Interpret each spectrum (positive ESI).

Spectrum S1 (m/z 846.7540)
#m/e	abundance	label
81.068	148
265.250	169
313.271	124	C19H37O3+
547.472	906	C35H63O4+
548.471	122
549.488	1000	C35H65O4+
550.494	191
573.487	738	C37H65O4+
574.491	184
575.502	625	C37H67O4+
601.519	663	C39H69O4+
602.531	112	C35H72NO6+
603.522	119
846.760	745	precursor
Annotation?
Level 3: TG 50:3 | C53H96O6 | [M+NH4]+.

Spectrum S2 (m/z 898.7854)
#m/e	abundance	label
97.100	43	C7H13+
226.952	48
599.501	696	C39H67O4+
600.509	59
601.516	1000	C39H69O4+
602.522	110	C39H70O4+•
603.530	46	C39H71O4+
881.754	324	C57H101O6+ loss of NH3
898.784	639	precursor
What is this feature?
triacylglycerol; TG 54:5; C57H100O6; [M+NH4]+.

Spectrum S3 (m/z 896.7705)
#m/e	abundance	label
67.053	51	C5H7+
95.083	49
109.100	50
226.948	58
261.218	113
263.236	59	C18H31O+
317.248	51	C21H33O2+
599.501	1000	C39H67O4+
600.503	133
859.195	49
879.735	237
880.747	96
896.766	627	precursor
Identity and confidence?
[M+NH4]+ of TG 54:6, C57H98O6 (rule-based lipid annotation). Only the total of carbons and double bonds is known.

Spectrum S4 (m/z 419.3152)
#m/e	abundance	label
43.055	351	C3H7+
57.070	719	C4H9+
71.086	854	C5H11+
72.090	77
85.102	793	C6H13+
86.101	93
90.976	142
100.111	71
108.043	93
149.023	1000	C8H5O3+
214.907	70
247.240	79	C18H31+ loss of C8H12O4
278.805	69
287.146	72
Identity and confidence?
Ion C26H43O4+; neutral C26H42O4, RDBE 6; structure open.

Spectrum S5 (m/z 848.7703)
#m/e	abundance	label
93.069	54	C7H9+
95.083	59
186.219	119
210.154	48
237.224	98
549.488	1000	C35H65O4+
550.497	161
575.502	689	C37H67O4+
576.498	143	C36H66NO4+
577.517	616	C37H69O4+
578.519	61
603.534	137	C39H71O4+
780.537	52
848.766	558	precursor
Annotation?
[M+NH4]+ of TG 50:2, C53H98O6 (rule-based lipid annotation).

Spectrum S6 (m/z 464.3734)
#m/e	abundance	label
46.065	1000
64.978	102
71.086	77	C5H11+
85.101	120	C6H13+
127.146	91
255.910	90
278.810	91
285.927	48
357.851	48
399.828	91
399.850	49
413.843	113
431.088	49
464.372	48	precursor
What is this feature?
The ion is C28H50NO4+.

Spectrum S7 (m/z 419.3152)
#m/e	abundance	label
41.039	127
43.054	80
57.070	623	C4H9+
71.085	724	C5H11+
80.055	122
85.102	718	C6H13+
108.043	110
117.091	122
127.149	56
149.023	1000	C8H5O3+
237.080	52
239.075	126
282.897	94
378.838	71
What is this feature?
Neutral formula C26H42O4 ([M+H]+); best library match Diisononyl phthalate, SMILES CC(C)CCCCCCOC(=O)c1ccccc1C(=O)OCCCCCCC(C)C. Could also be Bis(3,5,5-trimethylhexyl) phthalate (CC(CCOC(=O)c1ccccc1C(=O)OCCC(C)CC(C)(C)C)CC(C)(C)C).

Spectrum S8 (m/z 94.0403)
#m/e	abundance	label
40.018	77	C2H2N+ loss of C2H2N2
41.025	60
52.019	294	C3H2N+ loss of CH2N2
67.029	1000	C3H3N2+ loss of HCN
77.038	103
78.033	91
94.040	179	precursor
What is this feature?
C4H4N3+; most likely C4H3N3 as [M+H]+. No structure assigned.
Possible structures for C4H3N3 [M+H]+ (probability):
- 8% 1H-imidazole-5-carbonitrile, N#Cc1cnc[nH]1
- 7% 2-(aminomethylidene)propanedinitrile, N#CC(C#N)=CN
- 85% something else

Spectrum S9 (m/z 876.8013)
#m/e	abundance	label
577.516	1000	C37H69O4+
578.521	156
603.532	456	C39H71O4+
604.535	134
876.803	302	precursor
Which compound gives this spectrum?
[M+NH4]+ of TG 52:2, C55H102O6 (rule-based lipid annotation).

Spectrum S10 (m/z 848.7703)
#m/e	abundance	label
186.222	64	C12H28N+
226.952	60
311.253	49
549.487	1000	C35H65O4+
550.488	131
575.503	412	C37H67O4+
576.500	58	C36H66NO4+
577.517	376	C37H69O4+
603.534	185	C39H71O4+
780.550	41
848.768	151	precursor
Annotation?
Level 3: TG 50:2 | C53H98O6 | [M+NH4]+.

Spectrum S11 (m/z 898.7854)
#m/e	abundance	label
95.084	68
226.952	55
263.235	111	C18H31O+
593.505	63
599.501	722	C39H67O4+
600.503	122
601.517	1000	C39H69O4+
602.525	146	C39H70O4+•
603.530	83	C39H71O4+
604.519	50
684.606	57
881.756	259	C57H101O6+ loss of NH3
882.758	105
898.783	693	precursor
Which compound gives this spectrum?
Lipid: TG 54:5 (C57H100O6, [M+NH4]+). Only the total of carbons and double bonds is known.

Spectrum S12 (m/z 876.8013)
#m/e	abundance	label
90.090	42
577.518	1000	C37H69O4+
578.522	224
603.532	465	C39H71O4+
604.536	110
876.799	260	precursor
Annotation?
[M+NH4]+ of TG 52:2, C55H102O6 (rule-based lipid annotation).

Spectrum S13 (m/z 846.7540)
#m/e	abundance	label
263.235	58	C18H31O+
311.254	43
547.470	397	C35H63O4+
548.476	53
549.486	1000	C35H65O4+
550.489	105
573.485	635	C37H65O4+
574.489	129
575.503	369	C37H67O4+
576.504	133
601.517	330	C39H69O4+
602.526	71
829.727	70	C53H97O6+ loss of NH3
846.752	462	precursor
Which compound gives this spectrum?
Lipid: TG 50:3 (C53H96O6, [M+NH4]+).

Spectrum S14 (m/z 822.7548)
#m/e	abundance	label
95.082	81
226.953	128
265.247	83
523.471	912	C33H63O4+
524.474	177
549.487	1000	C35H65O4+
550.492	145
550.914	87
551.496	156
577.426	82
577.517	870	C37H69O4+
578.516	93	C36H68NO4+
618.812	70
822.757	381	precursor
What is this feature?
Level 3: TG 48:1 | C51H96O6 | [M+NH4]+.

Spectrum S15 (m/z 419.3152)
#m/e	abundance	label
43.054	223	C3H7+
57.070	598	C4H9+
71.086	771	C5H11+
85.100	299	C6H13+
101.116	105
108.043	96
127.142	46
149.023	1000	C8H5O3+
165.052	57
207.115	95	C16H15+
266.978	76
324.849	75
354.821	50
356.788	86
Best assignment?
Formula only (level 4): C26H42O4, [M+H]+.

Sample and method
Organism: Homo sapiens
Acquired on: 6545 Q-TOF LC/MS
Study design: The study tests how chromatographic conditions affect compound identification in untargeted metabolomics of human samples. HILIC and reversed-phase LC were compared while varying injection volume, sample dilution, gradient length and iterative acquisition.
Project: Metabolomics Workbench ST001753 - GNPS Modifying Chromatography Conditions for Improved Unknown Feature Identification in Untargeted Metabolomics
Keywords: GNPS
